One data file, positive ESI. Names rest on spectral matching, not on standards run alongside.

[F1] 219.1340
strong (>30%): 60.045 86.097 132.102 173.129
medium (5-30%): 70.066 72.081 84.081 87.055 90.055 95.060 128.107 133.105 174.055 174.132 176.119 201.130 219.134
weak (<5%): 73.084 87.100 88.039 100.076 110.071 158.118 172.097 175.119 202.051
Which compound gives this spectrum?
Putatively Serylleucine (C9H18N2O4, [M+H]+): CC(C)CC(NC(=O)C(N)CO)C(=O)O The isomer Ser-Ile (CCC(C)C(NC(=O)C(N)CO)C(=O)O) fits about as well. RT = 0.6 min.
Annotated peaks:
60.045: C2H6NO+
70.066: C4H8N+
72.081: C4H10N+
84.081: C5H10N+
86.097: C5H12N+
87.055: C3H7N2O+
128.107: C7H14NO+ (C2H5NO3 lost)
132.102: C6H14NO2+ (C3H5NO2 lost)
172.097: C8H14NO3+ (CH5NO lost)
173.129: C8H17N2O2+ (CH2O2 lost)
219.134: C9H19N2O4+ (precursor)

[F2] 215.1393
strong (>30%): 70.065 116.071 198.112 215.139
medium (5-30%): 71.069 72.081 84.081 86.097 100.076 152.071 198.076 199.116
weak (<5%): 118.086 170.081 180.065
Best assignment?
Ion formula C10H19N2O3+; adduct and structure open. Likely class: Carboxylic acids and derivatives. Estimated probability 1.00. RT = 0.4 min.
Annotated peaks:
70.065: C4H8N+
72.081: C4H10N+
84.081: C5H10N+
86.097: C5H12N+
100.076: C5H10NO+
116.071: C5H10NO2+ (C5H9NO lost)
118.086: C5H12NO2+ (C5H7NO lost)
152.071: C8H10NO2+ (C2H9NO lost)
198.112: C10H16NO3+ (NH3 lost)
215.139: C10H19N2O3+ (precursor)

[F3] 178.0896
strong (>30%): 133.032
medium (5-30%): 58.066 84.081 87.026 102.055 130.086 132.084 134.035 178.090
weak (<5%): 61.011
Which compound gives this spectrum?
Ion C7H16NO2S+, likely [M+H]+ of C7H15NO2S; structure open. Estimated probability 1.00. RT = 0.4 min.
Annotated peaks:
58.066: C3H8N+
61.011: C2H5S+
84.081: C5H10N+ (C2H6O2S lost)
87.026: C4H7S+ (C3H9NO2 lost)
102.055: C4H8NO2+ (C3H8S lost)
130.086: C6H12NO2+ (CH4S lost)
132.084: C6H14NS+ (CH2O2 lost)
133.032: C5H9O2S+ (C2H7N lost)
178.090: C7H16NO2S+ (precursor)
Chance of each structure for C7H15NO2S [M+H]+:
35% 2-(dimethylamino)-4-methylsulfanylbutanoic acid, CSCCC(C(=O)O)N(C)C
6% 2-(ethylamino)-4-methylsulfanylbutanoic acid, CCNC(CCSC)C(=O)O
59% other

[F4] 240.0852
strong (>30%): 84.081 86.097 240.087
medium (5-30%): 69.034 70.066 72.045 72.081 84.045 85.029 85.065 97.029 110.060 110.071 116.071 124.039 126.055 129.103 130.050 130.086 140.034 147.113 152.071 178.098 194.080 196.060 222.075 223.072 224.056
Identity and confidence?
Ion formula C11H14NO5+; adduct and structure open. Estimated probability 0.99. RT = 0.3 min.
Annotated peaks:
69.034: C4H5O+
70.066: C4H8N+
72.045: C3H6NO+
72.081: C4H10N+
84.045: C4H6NO+
84.081: C5H10N+
85.029: C4H5O2+
85.065: C5H9O+
97.029: C5H5O2+
110.060: C6H8NO+
116.071: C5H10NO2+
124.039: C6H6NO2+
126.055: C6H8NO2+
130.050: C5H8NO3+
140.034: C6H6NO3+
152.071: C8H10NO2+ (C3H4O3 lost)
194.080: C10H12NO3+ (CH2O2 lost)
196.060: C9H10NO4+ (C2H4O lost)
222.075: C11H12NO4+ (H2O lost)
224.056: C10H10NO5+ (CH4 lost)
240.087: C11H14NO5+ (precursor)

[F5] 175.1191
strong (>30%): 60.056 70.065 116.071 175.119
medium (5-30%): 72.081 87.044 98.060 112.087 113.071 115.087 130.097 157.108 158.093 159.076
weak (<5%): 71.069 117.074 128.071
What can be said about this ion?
Arginine, C6H14N4O2, [M+H]+, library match (level 2). SMILES N=C(N)NCCCC(N)C(=O)O. RT = 0.3 min.
Annotated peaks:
70.065: C4H8N+
72.081: C4H10N+
112.087: C5H10N3+ (CH5NO2 lost)
113.071: C5H9N2O+ (CH6N2O lost)
115.087: C5H11N2O+ (CH4N2O lost)
116.071: C5H10NO2+ (piece *CCCC(N)C(=O)O)
130.097: C5H12N3O+ (CH3NO lost)
157.108: C6H13N4O+ (H2O lost)
158.093: C6H12N3O2+ (NH3 lost)
175.119: C6H15N4O2+ (precursor)

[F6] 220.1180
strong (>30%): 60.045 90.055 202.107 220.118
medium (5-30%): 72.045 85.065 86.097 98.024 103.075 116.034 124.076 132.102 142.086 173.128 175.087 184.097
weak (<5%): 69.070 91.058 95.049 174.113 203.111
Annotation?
C9H17NO5, [M+H]+: pantothenic acid or an isomer (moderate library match). CC(C)(CO)C(O)C(=O)NCCC(=O)O. RT = 0.6 min.
Annotated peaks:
69.070: C5H9+
72.045: C3H6NO+
85.065: C5H9O+
86.097: C5H12N+
90.055: C3H8NO2+
95.049: C6H7O+
98.024: C4H4NO2+
103.075: C5H11O2+
116.034: C4H6NO3+
124.076: C7H10NO+ (C2H8O4 lost)
142.086: C7H12NO2+ (C2H6O3 lost)
174.113: C8H16NO3+ (CH2O2 lost)
184.097: C9H14NO3+ (2 H2O lost)
202.107: C9H16NO4+ (H2O lost)
220.118: C9H18NO5+ (precursor)

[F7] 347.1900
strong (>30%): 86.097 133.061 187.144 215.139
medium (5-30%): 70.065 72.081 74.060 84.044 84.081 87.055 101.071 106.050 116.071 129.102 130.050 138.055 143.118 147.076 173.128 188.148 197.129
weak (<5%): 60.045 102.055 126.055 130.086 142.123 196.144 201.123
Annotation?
Ion C14H27N4O6+, likely [M+H]+ of C14H26N4O6; structure open. Estimated probability 0.98. RT = 0.4 min.
Annotated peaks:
60.045: C2H6NO+
70.065: C4H8N+
72.081: C4H10N+
74.060: C3H8NO+
84.044: C4H6NO+
84.081: C5H10N+
86.097: C5H12N+
87.055: C3H7N2O+
101.071: C4H9N2O+
106.050: C3H8NO3+
116.071: C5H10NO2+
129.102: C6H13N2O+
130.050: C5H8NO3+
130.086: C6H12NO2+
133.061: C4H9N2O3+
138.055: C7H8NO2+
142.123: C8H16NO+
143.118: C7H15N2O+
147.076: C5H11N2O3+
173.128: C8H17N2O2+
187.144: C9H19N2O2+
196.144: C10H18N3O+
197.129: C10H17N2O2+
215.139: C10H19N2O3+
Chance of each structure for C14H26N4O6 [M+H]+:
12% Thr-Leu-Asn, CC(C)CC(NC(=O)C(N)C(C)O)C(=O)NC(CC(N)=O)C(=O)O
3% Thr-Ile-Asn, CCC(C)C(NC(=O)C(N)C(C)O)C(=O)NC(CC(N)=O)C(=O)O
85% other

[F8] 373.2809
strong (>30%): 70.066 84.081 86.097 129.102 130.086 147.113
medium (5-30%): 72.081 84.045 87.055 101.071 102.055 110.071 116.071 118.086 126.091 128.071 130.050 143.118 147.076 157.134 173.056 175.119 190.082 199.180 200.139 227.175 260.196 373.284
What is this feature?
Level 3: C18H36N4O4 | [M+H]+ | isoleucylisoleucyllysine or isomer | CCC(C)C(N)C(=O)NC(C(=O)NC(CCCCN)C(=O)O)C(C)CC. RT = 0.5 min.
Annotated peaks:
70.066: C4H8N+
72.081: C4H10N+
84.045: C4H6NO+
84.081: C5H10N+
86.097: C5H12N+
102.055: C4H8NO2+
110.071: C5H8N3+
116.071: C5H10NO2+
118.086: C5H12NO2+
128.071: C6H10NO2+
129.102: C6H13N2O+
130.050: C5H8NO3+
130.086: C6H12NO2+
147.113: C6H15N2O2+
199.180: C11H23N2O+
227.175: C12H23N2O2+
260.196: C12H26N3O3+
373.284: C18H37N4O4+ (precursor)

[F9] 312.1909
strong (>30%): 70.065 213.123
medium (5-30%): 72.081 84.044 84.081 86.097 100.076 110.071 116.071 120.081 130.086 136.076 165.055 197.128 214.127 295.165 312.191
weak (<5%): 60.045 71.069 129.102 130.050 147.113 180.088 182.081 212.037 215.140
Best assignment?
Ion C15H26N3O4+, likely [M+H]+ of C15H25N3O4; structure open. Estimated probability 0.95. RT = 0.6 min.
Annotated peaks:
70.065: C4H8N+
72.081: C4H10N+
84.044: C4H6NO+
84.081: C5H10N+
86.097: C5H12N+
100.076: C5H10NO+
110.071: C5H8N3+
116.071: C5H10NO2+
120.081: C8H10N+
129.102: C6H13N2O+
130.086: C6H12NO2+
136.076: C8H10NO+
165.055: C9H9O3+
197.128: C10H17N2O2+
213.123: C10H17N2O3+ (C5H9NO lost)
215.140: C10H19N2O3+ (C5H7NO lost)
295.165: C15H23N2O4+ (NH3 lost)
312.191: C15H26N3O4+ (precursor)
Chance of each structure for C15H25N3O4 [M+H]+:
16% NCCCCC(=O)N1CCCC1C(=O)N1CCCC1C(=O)O (in silico)
8% Val-pro-pro, CC(C)C(N)C(=O)N1CCCC1C(=O)N1CCCC1C(=O)O
76% other

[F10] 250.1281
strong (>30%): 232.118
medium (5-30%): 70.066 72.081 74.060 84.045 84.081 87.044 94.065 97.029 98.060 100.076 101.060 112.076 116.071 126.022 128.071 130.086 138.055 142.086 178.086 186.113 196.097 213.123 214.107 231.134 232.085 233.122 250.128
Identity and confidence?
Best ion formula, uncertain: C10H20NO6+. Estimated probability 0.83. RT = 0.3 min.
Annotated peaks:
70.066: C4H8N+
72.081: C4H10N+
74.060: C3H8NO+
84.045: C4H6NO+
84.081: C5H10N+
87.044: C4H7O2+
94.065: C6H8N+
97.029: C5H5O2+
98.060: C5H8NO+
100.076: C5H10NO+
101.060: C5H9O2+
112.076: C6H10NO+
116.071: C5H10NO2+
128.071: C6H10NO2+
130.086: C6H12NO2+
138.055: C7H8NO2+
142.086: C7H12NO2+
178.086: C10H12NO2+ (H8O4 lost)
186.113: C9H16NO3+ (CH2O2 + H2O lost)
196.097: C10H14NO3+ (3 H2O lost)
214.107: C10H16NO4+ (2 H2O lost)
232.118: C10H18NO5+ (H2O lost)
250.128: C10H20NO6+ (precursor)

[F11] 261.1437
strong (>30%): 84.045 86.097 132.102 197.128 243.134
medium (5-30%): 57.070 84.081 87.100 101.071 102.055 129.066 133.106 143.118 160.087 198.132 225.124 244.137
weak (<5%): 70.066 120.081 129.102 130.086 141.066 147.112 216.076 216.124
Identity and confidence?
Ion C11H21N2O5+, likely [M+H]+ of C11H20N2O5; structure open. Estimated probability 1.00. RT = 0.7 min.
Annotated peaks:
57.070: C4H9+
70.066: C4H8N+
84.045: C4H6NO+
84.081: C5H10N+
86.097: C5H12N+
101.071: C4H9N2O+
102.055: C4H8NO2+
129.066: C5H9N2O2+
130.086: C6H12NO2+
132.102: C6H14NO2+
141.066: C6H9N2O2+
143.118: C7H15N2O+
147.112: C6H15N2O2+
197.128: C10H17N2O2+ (CH2O2 + H2O lost)
225.124: C11H17N2O3+ (2 H2O lost)
243.134: C11H19N2O4+ (H2O lost)
Chance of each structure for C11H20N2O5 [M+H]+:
19% Glu-Leu, CC(C)CC(NC(=O)C(N)CCC(=O)O)C(=O)O
10% glutamylisoleucine, CCC(C)C(NC(=O)C(N)CCC(=O)O)C(=O)O
71% other

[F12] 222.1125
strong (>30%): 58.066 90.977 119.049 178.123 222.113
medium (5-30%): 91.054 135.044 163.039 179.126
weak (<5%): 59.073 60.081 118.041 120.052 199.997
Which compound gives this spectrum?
Ion formula C12H16NO3+; adduct and structure open. Estimated probability 1.00. RT = 0.1 min.
Annotated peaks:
58.066: C3H8N+
91.054: C7H7+
119.049: C8H7O+
135.044: C8H7O2+ (C4H9NO lost)
163.039: C9H7O3+ (C3H9N lost)
178.123: C11H16NO+ (CO2 lost)
222.113: C12H16NO3+ (precursor)
Chance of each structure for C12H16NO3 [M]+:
9% C[N+](C)(C)CC(=O)c1ccc(C(=O)O)cc1 (in silico)
7% C[N+](C)(C)C(C(=O)O)C(=O)c1ccccc1 (in silico)
84% other

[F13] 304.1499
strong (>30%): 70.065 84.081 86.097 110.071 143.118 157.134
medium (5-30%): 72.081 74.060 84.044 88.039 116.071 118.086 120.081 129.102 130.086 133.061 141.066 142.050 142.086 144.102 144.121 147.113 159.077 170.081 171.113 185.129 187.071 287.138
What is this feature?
Ion C12H22N3O6+, likely [M+H]+ of C12H21N3O6; structure open. Estimated probability 0.96. RT = 0.5 min.
Annotated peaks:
70.065: C4H8N+
72.081: C4H10N+
74.060: C3H8NO+
84.044: C4H6NO+
84.081: C5H10N+
86.097: C5H12N+
88.039: C3H6NO2+
110.071: C5H8N3+
116.071: C5H10NO2+
118.086: C5H12NO2+
120.081: C8H10N+
129.102: C6H13N2O+
130.086: C6H12NO2+
133.061: C4H9N2O3+
141.066: C6H9N2O2+
142.050: C6H8NO3+
142.086: C7H12NO2+
143.118: C7H15N2O+
144.102: C7H14NO2+
147.113: C6H15N2O2+
157.134: C8H17N2O+
159.077: C6H11N2O3+
170.081: C8H12NO3+
171.113: C8H15N2O2+
185.129: C9H17N2O2+
187.071: C7H11N2O4+
Chance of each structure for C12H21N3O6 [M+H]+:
10% Gly-Ile-Asp, CCC(C)C(NC(=O)CN)C(=O)NC(CC(=O)O)C(=O)O
6% Gly-Leu-Asp, CC(C)CC(NC(=O)CN)C(=O)NC(CC(=O)O)C(=O)O
84% other

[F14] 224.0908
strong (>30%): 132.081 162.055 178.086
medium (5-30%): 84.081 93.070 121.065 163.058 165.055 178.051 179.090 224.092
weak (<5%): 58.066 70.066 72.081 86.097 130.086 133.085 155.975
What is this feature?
Ion C11H14NO4+, likely [M+H]+ of C11H13NO4; structure open. Likely class: Carboxylic acids and derivatives. Estimated probability 0.96. RT = 0.6 min.
Annotated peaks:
84.081: C5H10N+
93.070: C7H9+
121.065: C8H9O+
132.081: C9H10N+ (C2H4O4 lost)
162.055: C9H8NO2+ (C2H6O2 lost)
165.055: C9H9O3+ (C2H5NO lost)
178.086: C10H12NO2+ (CH2O2 lost)
224.092: C11H14NO4+ (precursor)
Chance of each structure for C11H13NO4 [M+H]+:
18% 2-(carboxymethylamino)-3-phenylpropanoic acid, O=C(O)CNC(Cc1ccccc1)C(=O)O
82% other

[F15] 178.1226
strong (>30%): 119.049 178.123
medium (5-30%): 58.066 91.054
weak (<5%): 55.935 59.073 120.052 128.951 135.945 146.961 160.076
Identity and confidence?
Ion formula C11H16NO+; adduct and structure open. Estimated probability 1.00. RT = 0.7 min.
Annotated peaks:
58.066: C3H8N+
91.054: C7H7+ (C4H9NO lost)
119.049: C8H7O+ (C3H9N lost)
178.123: C11H16NO+ (precursor)
Chance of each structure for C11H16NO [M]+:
34% (3-formylphenyl)methyl-trimethylazanium, C[N+](C)(C)Cc1cccc(C=O)c1
27% (2-formylphenyl)methyl-trimethylazanium, C[N+](C)(C)Cc1ccccc1C=O
16% trimethyl(phenacyl)azanium, C[N+](C)(C)CC(=O)c1ccccc1
4% (4-formylphenyl)methyl-trimethylazanium, C[N+](C)(C)Cc1ccc(C=O)cc1
19% other

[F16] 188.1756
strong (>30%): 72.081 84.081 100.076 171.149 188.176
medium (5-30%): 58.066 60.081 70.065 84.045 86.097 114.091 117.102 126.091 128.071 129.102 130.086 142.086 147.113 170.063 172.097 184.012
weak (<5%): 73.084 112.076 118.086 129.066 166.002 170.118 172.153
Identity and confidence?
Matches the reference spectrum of N1-Acetylspermidine. Formula C9H21N3O, ion [M+H]+, structure CC(=O)NCCCNCCCCN. RT = 0.3 min.
Annotated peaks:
58.066: C3H8N+
60.081: C3H10N+
70.065: C4H8N+
72.081: C4H10N+ (piece *CCCCN)
84.045: C4H6NO+
84.081: C5H10N+
86.097: C5H12N+
100.076: C5H10NO+ (piece *CCCNC(C)=O)
114.091: C6H12NO+ (C3H10N2 lost)
117.102: C5H13N2O+ (piece *NCCCNC(C)=O)
129.102: C6H13N2O+ (piece *CNCCCNC(C)=O)
171.149: C9H19N2O+ (NH3 lost)
188.176: C9H22N3O+ (precursor)

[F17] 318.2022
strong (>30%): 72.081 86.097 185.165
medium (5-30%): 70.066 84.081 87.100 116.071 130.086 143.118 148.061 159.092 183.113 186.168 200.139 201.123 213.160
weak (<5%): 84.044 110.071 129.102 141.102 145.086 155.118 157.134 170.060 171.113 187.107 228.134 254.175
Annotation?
Ion C14H28N3O5+, likely [M+H]+ of C14H27N3O5; structure open. Likely class: Polypeptides. Estimated probability 0.94. RT = 0.6 min.
Annotated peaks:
70.066: C4H8N+
72.081: C4H10N+
84.044: C4H6NO+
84.081: C5H10N+
86.097: C5H12N+
116.071: C5H10NO2+
130.086: C6H12NO2+
143.118: C7H15N2O+
148.061: C5H10NO4+
157.134: C8H17N2O+
159.092: C10H11N2+
170.060: C11H8NO+
183.113: C9H15N2O2+
185.165: C10H21N2O+
187.107: C8H15N2O3+
200.139: C9H18N3O2+
201.123: C9H17N2O3+
213.160: C11H21N2O2+
Chance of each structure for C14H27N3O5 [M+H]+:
13% Val-Ile-Ser, CCC(C)C(NC(=O)C(N)C(C)C)C(=O)NC(CO)C(=O)O
6% Val-Leu-Ser, CC(C)CC(NC(=O)C(N)C(C)C)C(=O)NC(CO)C(=O)O
6% Ile-Val-Ser, CCC(C)C(N)C(=O)NC(C(=O)NC(CO)C(=O)O)C(C)C
3% Leu-Val-Ser, CC(C)CC(N)C(=O)NC(C(=O)NC(CO)C(=O)O)C(C)C
72% other

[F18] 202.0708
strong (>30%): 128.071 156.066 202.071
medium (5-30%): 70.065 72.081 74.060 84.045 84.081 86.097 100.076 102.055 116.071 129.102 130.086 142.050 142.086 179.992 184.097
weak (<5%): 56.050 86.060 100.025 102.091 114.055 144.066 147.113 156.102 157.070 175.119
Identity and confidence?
Ion formula C8H12NO5+; adduct and structure open. Estimated probability 0.99. RT = 0.3 min.
Annotated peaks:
56.050: C3H6N+
70.065: C4H8N+
72.081: C4H10N+
74.060: C3H8NO+
84.045: C4H6NO+
84.081: C5H10N+
86.060: C4H8NO+
86.097: C5H12N+
100.076: C5H10NO+
102.055: C4H8NO2+
102.091: C5H12NO+ (C3O4 lost)
114.055: C5H8NO2+ (C3H4O3 lost)
116.071: C5H10NO2+ (C3H2O3 lost)
128.071: C6H10NO2+ (C2H2O3 lost)
130.086: C6H12NO2+ (C2O3 lost)
142.050: C6H8NO3+ (C2H4O2 lost)
144.066: C6H10NO3+ (C2H2O2 lost)
156.066: C7H10NO3+ (CH2O2 lost)
202.071: C8H12NO5+ (precursor)

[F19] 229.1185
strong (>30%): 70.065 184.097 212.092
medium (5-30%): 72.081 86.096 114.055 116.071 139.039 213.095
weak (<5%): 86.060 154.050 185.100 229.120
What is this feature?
Ion formula C10H17N2O4+; adduct and structure open. Estimated probability 1.00. RT = 0.6 min.
Annotated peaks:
70.065: C4H8N+
72.081: C4H10N+
86.060: C4H8NO+
86.096: C5H12N+
114.055: C5H8NO2+
116.071: C5H10NO2+
139.039: C7H7O3+ (C3H10N2O lost)
184.097: C9H14NO3+ (CH3NO lost)
212.092: C10H14NO4+ (NH3 lost)
229.120: C10H17N2O4+ (precursor)

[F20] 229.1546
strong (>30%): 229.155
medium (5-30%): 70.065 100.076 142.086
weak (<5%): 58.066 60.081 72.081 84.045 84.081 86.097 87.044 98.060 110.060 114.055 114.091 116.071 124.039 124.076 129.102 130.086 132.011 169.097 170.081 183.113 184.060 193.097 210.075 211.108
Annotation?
Ion formula C11H21N2O3+; adduct and structure open. Estimated probability 1.00. RT = 0.4 min.
Annotated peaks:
58.066: C3H8N+
60.081: C3H10N+
70.065: C4H8N+
72.081: C4H10N+
84.045: C4H6NO+
84.081: C5H10N+
86.097: C5H12N+
87.044: C4H7O2+
98.060: C5H8NO+
100.076: C5H10NO+
110.060: C6H8NO+
114.055: C5H8NO2+
114.091: C6H12NO+
116.071: C5H10NO2+
124.039: C6H6NO2+
124.076: C7H10NO+
129.102: C6H13N2O+
130.086: C6H12NO2+ (C5H9NO lost)
142.086: C7H12NO2+ (C4H9NO lost)
169.097: C8H13N2O2+ (C3H8O lost)
170.081: C8H12NO3+ (C3H9N lost)
183.113: C9H15N2O2+ (C2H6O lost)
229.155: C11H21N2O3+ (precursor)

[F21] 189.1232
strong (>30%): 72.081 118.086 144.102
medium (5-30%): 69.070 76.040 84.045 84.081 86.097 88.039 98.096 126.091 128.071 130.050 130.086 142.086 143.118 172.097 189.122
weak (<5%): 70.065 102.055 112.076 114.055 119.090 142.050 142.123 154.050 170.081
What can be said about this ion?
Ion C8H17N2O3+, likely [M+H]+ of C8H16N2O3; structure open. Estimated probability 0.97. RT = 0.4 min.
Annotated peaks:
69.070: C5H9+
70.065: C4H8N+
72.081: C4H10N+
76.040: C2H6NO2+
84.045: C4H6NO+
84.081: C5H10N+
86.097: C5H12N+
88.039: C3H6NO2+
98.096: C6H12N+ (C2H5NO3 lost)
118.086: C5H12NO2+ (C3H5NO lost)
126.091: C7H12NO+ (CH5NO2 lost)
128.071: C6H10NO2+ (C2H7NO lost)
130.050: C5H8NO3+ (C3H9N lost)
130.086: C6H12NO2+ (C2H5NO lost)
142.086: C7H12NO2+ (CH5NO lost)
143.118: C7H15N2O+ (CH2O2 lost)
144.102: C7H14NO2+ (CH3NO lost)
172.097: C8H14NO3+ (NH3 lost)
189.122: C8H17N2O3+ (precursor)
Chance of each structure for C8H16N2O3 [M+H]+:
15% Ala-Val, CC(N)C(=O)NC(C(=O)O)C(C)C
4% 2-(3-aminopropanoylamino)-3-methylbutanoic acid, CC(C)C(NC(=O)CCN)C(=O)O
81% other

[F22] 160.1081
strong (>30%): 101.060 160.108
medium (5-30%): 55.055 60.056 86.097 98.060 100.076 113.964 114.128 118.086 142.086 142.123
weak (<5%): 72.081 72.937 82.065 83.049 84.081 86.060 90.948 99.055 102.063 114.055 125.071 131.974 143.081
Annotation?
Ion C6H14N3O2+, likely [M+H]+ of C6H13N3O2; structure open. Estimated probability 0.99. RT = 0.4 min.
Annotated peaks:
55.055: C4H7+
82.065: C5H8N+ (CH6N2O2 lost)
83.049: C5H7O+ (CH7N3O lost)
84.081: C5H10N+ (CH4N2O2 lost)
86.060: C4H8NO+ (C2H6N2O lost)
86.097: C5H12N+ (CH2N2O2 lost)
98.060: C5H8NO+ (CH6N2O lost)
99.055: C4H7N2O+ (C2H7NO lost)
100.076: C5H10NO+ (CH4N2O lost)
101.060: C5H9O2+ (CH5N3 lost)
114.055: C5H8NO2+ (CH6N2 lost)
118.086: C5H12NO2+ (CH2N2 lost)
143.081: C6H11N2O2+ (NH3 lost)
160.108: C6H14N3O2+ (precursor)
Chance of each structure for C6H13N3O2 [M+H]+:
34% delta-guanidinovaleric acid, N=C(N)NCCCCC(=O)O
66% other

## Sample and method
Species: Mus musculus
Mass spectrometer: Q Exactive
Preparation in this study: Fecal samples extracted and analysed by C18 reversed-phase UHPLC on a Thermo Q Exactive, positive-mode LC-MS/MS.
Medium: regular chow diet
Latitude and longitude as deposited: 42.06 N, 87.67 W
Time: day 2 of sleep disruption
Treatment: sleep disruption
Method: C18 RP UHPLC, Q Exactive, positive mode
Strain: C57BL/6N
Material: feces
Dataset: ONR MouseStudy
Repository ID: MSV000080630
